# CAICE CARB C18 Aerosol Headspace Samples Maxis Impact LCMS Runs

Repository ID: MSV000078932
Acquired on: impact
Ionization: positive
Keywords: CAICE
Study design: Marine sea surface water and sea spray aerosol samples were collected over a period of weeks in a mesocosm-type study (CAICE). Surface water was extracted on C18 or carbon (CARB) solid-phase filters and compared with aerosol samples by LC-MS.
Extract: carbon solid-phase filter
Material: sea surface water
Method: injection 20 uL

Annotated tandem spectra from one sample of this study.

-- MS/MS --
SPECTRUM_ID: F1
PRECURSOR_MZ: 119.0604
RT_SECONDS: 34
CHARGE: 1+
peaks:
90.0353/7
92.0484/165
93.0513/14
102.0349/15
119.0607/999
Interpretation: C7H7N2+; most likely C7H6N2 as [M+H]+. No structure assigned.
Assigned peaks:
  90.0353 C6H4N+ (CH3N lost)
  92.0484 C6H6N+ (HCN lost)
  102.0349 C7H4N+ (NH3 lost)
  119.0607 C7H7N2+ (precursor)
Structure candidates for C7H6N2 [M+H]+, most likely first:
  4-Aminobenzonitrile, N#Cc1ccc(N)cc1 0.07
  3-Aminobenzonitril, N#Cc1cccc(N)c1 0.04
  other 0.89

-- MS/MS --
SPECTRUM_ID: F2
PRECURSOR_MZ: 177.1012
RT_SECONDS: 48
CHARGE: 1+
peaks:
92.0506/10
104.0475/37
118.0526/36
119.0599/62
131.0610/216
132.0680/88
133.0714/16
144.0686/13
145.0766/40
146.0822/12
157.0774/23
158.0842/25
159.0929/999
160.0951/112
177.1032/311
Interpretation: C10H13N2O+; most likely C10H12N2O as [M+H]+. No structure assigned.
Assigned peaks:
  119.0599 C7H7N2+ (C3H6O lost)
  131.0610 C8H7N2+ (C2H6O lost)
  159.0929 C10H11N2+ (H2O lost)
  177.1032 C10H13N2O+ (precursor)
Structure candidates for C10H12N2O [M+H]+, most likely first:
  3-(1H-benzimidazol-2-yl)propan-1-ol, OCCCc1nc2ccccc2[nH]1 0.45
  other 0.55

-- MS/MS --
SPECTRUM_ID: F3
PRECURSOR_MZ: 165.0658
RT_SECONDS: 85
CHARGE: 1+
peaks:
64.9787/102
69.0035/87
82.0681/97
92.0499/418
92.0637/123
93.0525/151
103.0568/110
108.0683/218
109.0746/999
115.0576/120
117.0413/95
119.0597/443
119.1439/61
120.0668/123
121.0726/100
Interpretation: C8H9N2O2+; most likely C8H8N2O2 as [M+H]+. No structure assigned.
Assigned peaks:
  92.0499 C6H6N+ (C2H3NO2 lost)
  109.0746 C6H9N2+ (C2O2 lost)
  119.0597 C7H7N2+ (CH2O2 lost)
Structure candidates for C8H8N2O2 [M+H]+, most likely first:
  N-(2-formamidophenyl)formamide, O=CNc1ccccc1NC=O 0.30
  Nc1ccccc1NC(=O)C=O (in silico) 0.07
  3-hydroxy-3,4-dihydro-1H-quinoxalin-2-one, O=C1Nc2ccccc2NC1O 0.03
  other 0.60

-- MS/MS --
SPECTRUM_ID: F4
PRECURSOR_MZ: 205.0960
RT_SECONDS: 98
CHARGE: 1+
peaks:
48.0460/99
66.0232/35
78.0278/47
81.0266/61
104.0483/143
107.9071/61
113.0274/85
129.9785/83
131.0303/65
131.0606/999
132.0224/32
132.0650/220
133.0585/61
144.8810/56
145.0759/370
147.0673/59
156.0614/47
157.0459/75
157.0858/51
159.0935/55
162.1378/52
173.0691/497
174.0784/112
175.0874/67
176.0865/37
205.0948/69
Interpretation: C11H13N2O2+; most likely C11H12N2O2 as [M+H]+. No structure assigned.
Assigned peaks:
  48.0460 CH6NO+
  104.0483 C7H6N+
  131.0606 C8H7N2+ (C3H6O2 lost)
  145.0759 C9H9N2+ (C2H4O2 lost)
  159.0935 C10H11N2+ (CH2O2 lost)
  173.0691 C10H9N2O+ (CH4O lost)
  175.0874 C10H11N2O+ (CH2O lost)
  205.0948 C11H13N2O2+ (precursor)

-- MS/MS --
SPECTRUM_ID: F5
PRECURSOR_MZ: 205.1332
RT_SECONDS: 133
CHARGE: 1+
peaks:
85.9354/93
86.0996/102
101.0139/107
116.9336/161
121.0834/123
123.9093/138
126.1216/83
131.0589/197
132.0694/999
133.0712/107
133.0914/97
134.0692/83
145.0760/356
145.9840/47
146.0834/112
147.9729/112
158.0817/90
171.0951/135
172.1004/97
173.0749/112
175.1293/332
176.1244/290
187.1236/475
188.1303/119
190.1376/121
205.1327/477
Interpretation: C12H17N2O+; most likely C12H16N2O as [M+H]+. No structure assigned.
Assigned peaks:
  131.0589 C8H7N2+ (C4H10O lost)
  145.0760 C9H9N2+ (C3H8O lost)
  187.1236 C12H15N2+ (H2O lost)
  205.1327 C12H17N2O+ (precursor)
Structure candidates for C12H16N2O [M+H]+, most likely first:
  CC(CO)CCc1nc2ccccc2[nH]1 (in silico) 0.08
  5-(1H-benzimidazol-2-yl)pentan-1-ol, OCCCCCc1nc2ccccc2[nH]1 0.05
  5-(1H-benzimidazol-2-yl)pentan-2-ol, CC(O)CCCc1nc2ccccc2[nH]1 0.03
  other 0.84

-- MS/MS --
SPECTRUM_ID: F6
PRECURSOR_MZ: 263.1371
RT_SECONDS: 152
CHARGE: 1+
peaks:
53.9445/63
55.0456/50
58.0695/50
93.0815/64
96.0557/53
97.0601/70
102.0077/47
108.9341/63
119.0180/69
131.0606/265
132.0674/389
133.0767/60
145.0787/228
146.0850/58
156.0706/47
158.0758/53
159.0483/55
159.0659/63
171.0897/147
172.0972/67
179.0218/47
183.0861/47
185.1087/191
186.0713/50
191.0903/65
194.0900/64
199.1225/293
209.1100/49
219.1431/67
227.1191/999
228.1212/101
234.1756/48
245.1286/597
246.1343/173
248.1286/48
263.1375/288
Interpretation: Best ion formula, uncertain: C14H19N2O3+.
Assigned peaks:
  131.0606 C8H7N2+
  133.0767 C8H9N2+
  172.0972 C8H14NO3+ (C6H5N lost)
  185.1087 C12H13N2+ (C2H6O3 lost)
  199.1225 C13H15N2+ (CH2O2 + H2O lost)
  227.1191 C14H15N2O+ (2 H2O lost)
  245.1286 C14H17N2O2+ (H2O lost)
  263.1375 C14H19N2O3+ (precursor)

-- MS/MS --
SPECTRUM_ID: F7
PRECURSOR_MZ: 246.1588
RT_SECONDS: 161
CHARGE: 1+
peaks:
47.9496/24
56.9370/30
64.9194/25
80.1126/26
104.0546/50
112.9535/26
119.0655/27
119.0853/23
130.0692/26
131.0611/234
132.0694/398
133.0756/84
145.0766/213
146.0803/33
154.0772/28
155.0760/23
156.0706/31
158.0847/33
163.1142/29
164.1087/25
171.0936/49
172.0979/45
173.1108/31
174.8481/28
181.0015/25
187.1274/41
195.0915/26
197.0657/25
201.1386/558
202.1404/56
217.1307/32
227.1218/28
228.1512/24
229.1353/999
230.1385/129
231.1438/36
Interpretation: Best ion formula, uncertain: C14H20N3O+.
Assigned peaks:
  131.0611 C8H7N2+
  145.0766 C9H9N2+
  171.0936 C11H11N2+ (C3H9NO lost)
  201.1386 C13H17N2+ (CH3NO lost)
  229.1353 C14H17N2O+ (NH3 lost)
Structure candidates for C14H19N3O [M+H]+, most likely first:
  NC(=O)CCCCCCc1nc2ccccc2[nH]1 (in silico) 0.15
  other 0.85

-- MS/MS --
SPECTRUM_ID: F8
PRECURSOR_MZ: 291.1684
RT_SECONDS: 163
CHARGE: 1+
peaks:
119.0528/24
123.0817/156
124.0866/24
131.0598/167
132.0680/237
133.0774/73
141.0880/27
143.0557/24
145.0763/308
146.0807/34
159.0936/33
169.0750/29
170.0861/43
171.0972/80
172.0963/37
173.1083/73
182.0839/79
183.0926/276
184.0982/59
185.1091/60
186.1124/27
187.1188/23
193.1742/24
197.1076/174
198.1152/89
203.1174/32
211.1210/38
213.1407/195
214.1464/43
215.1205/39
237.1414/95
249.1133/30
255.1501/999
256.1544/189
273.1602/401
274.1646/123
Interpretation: C16H23N2O3+; most likely C16H22N2O3 as [M+H]+. No structure assigned.
Assigned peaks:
  123.0817 C8H11O+
  131.0598 C8H7N2+
  133.0774 C8H9N2+
  145.0763 C9H9N2+
  173.1083 C11H13N2+
  185.1091 C12H13N2+
  197.1076 C13H13N2+ (C3H10O3 lost)
  213.1407 C14H17N2+ (C2H6O3 lost)
  237.1414 C16H17N2+ (3 H2O lost)
  255.1501 C16H19N2O+ (2 H2O lost)
  273.1602 C16H21N2O2+ (H2O lost)

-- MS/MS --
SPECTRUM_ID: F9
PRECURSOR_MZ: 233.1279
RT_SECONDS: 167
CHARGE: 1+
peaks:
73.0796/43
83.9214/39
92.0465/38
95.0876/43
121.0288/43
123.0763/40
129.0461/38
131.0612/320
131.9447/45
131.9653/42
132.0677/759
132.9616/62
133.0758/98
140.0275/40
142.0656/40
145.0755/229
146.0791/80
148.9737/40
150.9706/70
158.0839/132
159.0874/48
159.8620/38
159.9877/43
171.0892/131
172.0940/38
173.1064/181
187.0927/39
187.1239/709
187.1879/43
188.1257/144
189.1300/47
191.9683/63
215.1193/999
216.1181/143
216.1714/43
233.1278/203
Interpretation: C13H17N2O2+; most likely C13H16N2O2 as [M+H]+. No structure assigned.
Assigned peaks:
  121.0288 C7H5O2+
  131.0612 C8H7N2+
  133.0758 C8H9N2+
  142.0656 C10H8N+ (C3H9NO2 lost)
  145.0755 C9H9N2+ (C4H8O2 lost)
  173.1064 C11H13N2+ (C2H4O2 lost)
  187.1239 C12H15N2+ (CH2O2 lost)
  215.1193 C13H15N2O+ (H2O lost)
  233.1278 C13H17N2O2+ (precursor)
Structure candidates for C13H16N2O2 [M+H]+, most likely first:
  Pirmagrel, O=C(O)CCCCCc1cccc2cncn12 0.29
  4-(1H-benzimidazol-2-yl)-3,3-dimethylbutanoic acid, CC(C)(CC(=O)O)Cc1nc2ccccc2[nH]1 0.06
  6-(1H-benzimidazol-2-yl)hexanoic acid, O=C(O)CCCCCc1nc2ccccc2[nH]1 0.06
  other 0.59

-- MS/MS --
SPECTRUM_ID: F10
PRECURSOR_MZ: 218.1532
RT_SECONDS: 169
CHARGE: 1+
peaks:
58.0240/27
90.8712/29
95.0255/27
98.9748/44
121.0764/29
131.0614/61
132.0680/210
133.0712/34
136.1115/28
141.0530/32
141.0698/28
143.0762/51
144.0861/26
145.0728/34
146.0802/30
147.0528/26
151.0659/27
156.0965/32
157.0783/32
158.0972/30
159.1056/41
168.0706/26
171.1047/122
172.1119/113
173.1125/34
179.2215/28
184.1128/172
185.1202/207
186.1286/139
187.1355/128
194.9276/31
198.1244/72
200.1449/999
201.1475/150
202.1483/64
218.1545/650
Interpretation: C14H20NO+; most likely C14H19NO as [M+H]+. No structure assigned.
Assigned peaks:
  172.1119 C12H14N+ (C2H6O lost)
  184.1128 C13H14N+ (CH6O lost)
  186.1286 C13H16N+ (CH4O lost)
  200.1449 C14H18N+ (H2O lost)
  218.1545 C14H20NO+ (precursor)

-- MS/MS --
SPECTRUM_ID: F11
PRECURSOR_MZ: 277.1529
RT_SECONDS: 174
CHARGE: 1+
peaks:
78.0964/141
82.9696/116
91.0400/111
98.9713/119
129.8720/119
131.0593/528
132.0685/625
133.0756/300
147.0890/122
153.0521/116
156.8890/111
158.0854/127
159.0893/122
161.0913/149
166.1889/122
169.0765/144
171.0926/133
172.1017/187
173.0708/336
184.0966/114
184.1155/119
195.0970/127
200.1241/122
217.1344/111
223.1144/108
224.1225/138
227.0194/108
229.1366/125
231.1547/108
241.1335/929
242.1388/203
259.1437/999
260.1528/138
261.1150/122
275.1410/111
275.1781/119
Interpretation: Best ion formula, uncertain: C15H21N2O3+.
Assigned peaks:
  91.0400 C3H7O3+
  131.0593 C8H7N2+
  133.0756 C8H9N2+
  161.0913 C6H13N2O3+
  171.0926 C11H11N2+
  173.0708 C10H9N2O+
  184.0966 C9H14NO3+ (C6H7N lost)
  217.1344 C13H17N2O+ (C2H4O2 lost)
  241.1335 C15H17N2O+ (2 H2O lost)
  259.1437 C15H19N2O2+ (H2O lost)

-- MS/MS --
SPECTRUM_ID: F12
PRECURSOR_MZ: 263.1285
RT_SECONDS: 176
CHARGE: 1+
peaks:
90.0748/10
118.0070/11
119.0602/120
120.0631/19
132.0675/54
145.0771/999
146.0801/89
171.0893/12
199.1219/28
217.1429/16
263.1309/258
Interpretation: C16H15N4+; most likely C16H14N4 as [M+H]+. No structure assigned.
Assigned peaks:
  119.0602 C7H7N2+
  145.0771 C9H9N2+
  263.1309 C16H15N4+ (precursor)
Structure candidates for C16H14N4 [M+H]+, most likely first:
  2-[2-(1H-benzimidazol-2-yl)ethyl]-1H-benzimidazole, c1ccc2[nH]c(CCc3nc4ccccc4[nH]3)nc2c1 0.31
  other 0.69

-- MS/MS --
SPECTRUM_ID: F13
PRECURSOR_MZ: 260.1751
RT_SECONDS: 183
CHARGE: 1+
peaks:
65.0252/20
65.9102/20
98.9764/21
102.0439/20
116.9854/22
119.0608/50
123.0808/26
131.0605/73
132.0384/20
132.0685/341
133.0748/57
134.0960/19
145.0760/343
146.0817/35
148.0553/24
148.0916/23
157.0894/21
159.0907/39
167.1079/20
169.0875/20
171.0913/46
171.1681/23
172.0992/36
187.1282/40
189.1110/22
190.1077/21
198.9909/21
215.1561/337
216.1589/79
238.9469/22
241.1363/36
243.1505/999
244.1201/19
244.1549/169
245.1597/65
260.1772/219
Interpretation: C15H22N3O+; most likely C15H21N3O as [M+H]+. No structure assigned.
Assigned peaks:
  119.0608 C7H7N2+
  131.0605 C8H7N2+
  145.0760 C9H9N2+
  171.0913 C11H11N2+ (C4H11NO lost)
  215.1561 C14H19N2+ (CH3NO lost)
  243.1505 C15H19N2O+ (NH3 lost)
  260.1772 C15H22N3O+ (precursor)
Structure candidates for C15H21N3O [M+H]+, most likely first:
  NC(=O)CCCCCCCc1nc2ccccc2[nH]1 (in silico) 0.18
  other 0.82

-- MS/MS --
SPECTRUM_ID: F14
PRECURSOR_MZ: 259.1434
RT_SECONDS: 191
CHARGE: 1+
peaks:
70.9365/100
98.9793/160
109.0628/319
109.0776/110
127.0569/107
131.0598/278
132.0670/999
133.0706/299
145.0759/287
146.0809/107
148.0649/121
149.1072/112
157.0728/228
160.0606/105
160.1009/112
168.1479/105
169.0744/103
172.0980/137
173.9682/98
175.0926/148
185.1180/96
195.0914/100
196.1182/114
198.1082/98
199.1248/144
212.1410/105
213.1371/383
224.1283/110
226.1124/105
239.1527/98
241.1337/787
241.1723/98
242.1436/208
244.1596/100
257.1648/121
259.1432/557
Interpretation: C15H19N2O2+; most likely C15H18N2O2 as [M+H]+. No structure assigned.
Assigned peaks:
  109.0776 C6H9N2+
  131.0598 C8H7N2+
  145.0759 C9H9N2+
  149.1072 C9H13N2+
  169.0744 C11H9N2+ (C4H10O2 lost)
  195.0914 C13H11N2+ (C2H8O2 lost)
  199.1248 C13H15N2+ (C2H4O2 lost)
  213.1371 C14H17N2+ (CH2O2 lost)
  241.1337 C15H17N2O+ (H2O lost)
  259.1432 C15H19N2O2+ (precursor)

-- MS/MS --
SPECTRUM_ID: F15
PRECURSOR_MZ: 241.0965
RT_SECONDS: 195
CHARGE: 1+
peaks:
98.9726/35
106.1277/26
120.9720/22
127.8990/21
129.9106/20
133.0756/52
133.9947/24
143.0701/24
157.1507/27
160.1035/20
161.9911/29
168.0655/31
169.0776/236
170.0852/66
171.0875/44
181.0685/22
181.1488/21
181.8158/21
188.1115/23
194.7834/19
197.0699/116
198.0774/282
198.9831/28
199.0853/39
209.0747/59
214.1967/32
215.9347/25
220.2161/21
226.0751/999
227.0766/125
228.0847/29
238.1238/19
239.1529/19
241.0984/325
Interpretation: C14H13N2O2+; most likely C14H12N2O2 as [M+H]+. No structure assigned.
Assigned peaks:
  133.0756 C8H9N2+
  169.0776 C11H9N2+ (C3H4O2 lost)
  197.0699 C12H9N2O+ (C2H4O lost)
  241.0984 C14H13N2O2+ (precursor)
Structure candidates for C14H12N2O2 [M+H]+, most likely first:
  2-(1H-benzimidazol-2-yl)-6-methoxyphenol, COc1cccc(-c2nc3ccccc3[nH]2)c1O 0.22
  4-(1H-benzimidazol-2-yl)-2-methoxyphenol, COc1cc(-c2nc3ccccc3[nH]2)ccc1O 0.12
  other 0.66

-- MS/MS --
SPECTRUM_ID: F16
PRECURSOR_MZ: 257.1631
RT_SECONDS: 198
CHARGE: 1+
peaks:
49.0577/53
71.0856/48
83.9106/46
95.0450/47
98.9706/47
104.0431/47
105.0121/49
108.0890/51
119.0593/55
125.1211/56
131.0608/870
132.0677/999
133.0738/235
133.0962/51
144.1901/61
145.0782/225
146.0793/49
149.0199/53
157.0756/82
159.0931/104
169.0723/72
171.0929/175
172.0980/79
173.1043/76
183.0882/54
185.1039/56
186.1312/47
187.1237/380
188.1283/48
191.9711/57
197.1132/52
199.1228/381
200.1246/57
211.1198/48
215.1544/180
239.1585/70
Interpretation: C16H21N2O+; most likely C16H20N2O as [M+H]+. No structure assigned.
Assigned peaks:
  71.0856 C5H11+
  119.0593 C7H7N2+
  131.0608 C8H7N2+
  157.0756 C10H9N2+
  159.0931 C10H11N2+ (C6H10O lost)
  171.0929 C11H11N2+ (C5H10O lost)
  187.1237 C12H15N2+ (C4H6O lost)
  199.1228 C13H15N2+ (C3H6O lost)
  215.1544 C14H19N2+ (C2H2O lost)

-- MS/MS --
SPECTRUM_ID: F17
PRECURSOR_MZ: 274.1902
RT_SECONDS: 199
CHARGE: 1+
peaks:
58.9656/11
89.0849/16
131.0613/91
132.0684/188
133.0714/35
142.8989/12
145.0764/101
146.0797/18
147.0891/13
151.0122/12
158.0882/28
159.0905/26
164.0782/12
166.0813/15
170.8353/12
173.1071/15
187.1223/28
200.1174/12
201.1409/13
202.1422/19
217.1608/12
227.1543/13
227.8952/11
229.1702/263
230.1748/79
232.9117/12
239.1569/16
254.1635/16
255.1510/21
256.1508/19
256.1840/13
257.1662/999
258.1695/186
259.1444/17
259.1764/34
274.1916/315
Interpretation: Best ion formula, uncertain: C16H24N3O+.
Assigned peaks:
  131.0613 C8H7N2+
  145.0764 C9H9N2+
  229.1702 C15H21N2+ (CH3NO lost)
  257.1662 C16H21N2O+ (NH3 lost)
  274.1916 C16H24N3O+ (precursor)
Structure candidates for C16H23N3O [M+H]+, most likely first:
  NC(=O)CCCCCCCCc1nc2ccccc2[nH]1 (in silico) 0.16
  other 0.84

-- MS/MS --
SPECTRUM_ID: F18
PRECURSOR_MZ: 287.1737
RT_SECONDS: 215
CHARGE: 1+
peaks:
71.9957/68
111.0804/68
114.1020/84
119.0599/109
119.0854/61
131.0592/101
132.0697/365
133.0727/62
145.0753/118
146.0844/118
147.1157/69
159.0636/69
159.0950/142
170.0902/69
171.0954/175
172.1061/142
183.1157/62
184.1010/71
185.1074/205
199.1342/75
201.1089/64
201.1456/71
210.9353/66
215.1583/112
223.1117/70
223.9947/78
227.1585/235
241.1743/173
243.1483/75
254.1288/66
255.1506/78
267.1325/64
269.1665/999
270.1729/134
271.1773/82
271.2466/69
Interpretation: Best ion formula, uncertain: C17H23N2O2+.
Assigned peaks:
  111.0804 C7H11O+
  119.0599 C7H7N2+
  119.0854 C9H11+
  131.0592 C8H7N2+
  145.0753 C9H9N2+
  147.1157 C11H15+
  183.1157 C14H15+
  185.1074 C12H13N2+
  223.1117 C16H15O+ (CH8N2O lost)
  243.1483 C15H19N2O+ (C2H4O lost)
  255.1506 C16H19N2O+ (CH4O lost)
  269.1665 C17H21N2O+ (H2O lost)
